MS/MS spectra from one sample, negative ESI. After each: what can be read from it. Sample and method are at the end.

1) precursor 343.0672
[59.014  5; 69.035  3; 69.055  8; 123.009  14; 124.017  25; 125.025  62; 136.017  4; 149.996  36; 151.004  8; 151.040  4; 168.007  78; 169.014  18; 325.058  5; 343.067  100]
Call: C14H15O10-; most likely C14H16O10 as [M-H]-. No structure assigned. Energy setting: 27.5.
Peaks: 59.014 C2H3O2-; 124.017 C6H4O3-•; 125.025 C6H5O3-; 151.040 C8H7O3-; 168.007 C7H4O5-•; 169.014 C7H5O5-; 325.058 C14H13O9- loss of H2O; 343.067 precursor

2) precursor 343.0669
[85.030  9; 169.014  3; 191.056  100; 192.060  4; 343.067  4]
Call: Neutral formula C14H16O10 ([M-H]-); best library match Theogallin, SMILES O=C(OC1CC(O)(C(=O)O)CC(O)C1O)c1cc(O)c(O)c(O)c1. Isomers are not excluded. Class: Organic oxygen compounds / Organooxygen compounds. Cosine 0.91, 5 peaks. Energy setting: 27.5.
Peaks: 85.030 C4H5O2-; 169.014 C7H5O5- gallate; 191.056 C7H11O6- quinate; 343.067 precursor

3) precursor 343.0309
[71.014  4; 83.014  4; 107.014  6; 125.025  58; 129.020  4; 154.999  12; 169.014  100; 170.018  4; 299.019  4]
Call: C13H11O11-; most likely C13H12O11 as [M-H]-. No structure assigned. Energy setting: 27.5.
Peaks: 71.014 C3H3O2-; 83.014 C4H3O2-; 125.025 C6H5O3-; 129.020 C5H5O4-; 169.014 C7H5O5-
Possible structures for C13H12O11 [M-H]- (probability): 0.10 5-O-Galloyl-1,4-galactarolactone, O=C(OC(C(=O)O)C1OC(=O)C(O)C1O)c1cc(O)c(O)c(O)c1; 0.07 3-O-Galloyl-1,4-galactarolactone, O=C(OC1C(O)C(=O)OC1C(O)C(=O)O)c1cc(O)c(O)c(O)c1; 0.05 2-O-Galloyl-1,4-galactarolactone, O=C(OC1C(=O)OC(C(O)C(=O)O)C1O)c1cc(O)c(O)c(O)c1; 0.78 other

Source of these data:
Species named by the depositors: Persicaria chinensis
Acquired on: Q Exactive
Project: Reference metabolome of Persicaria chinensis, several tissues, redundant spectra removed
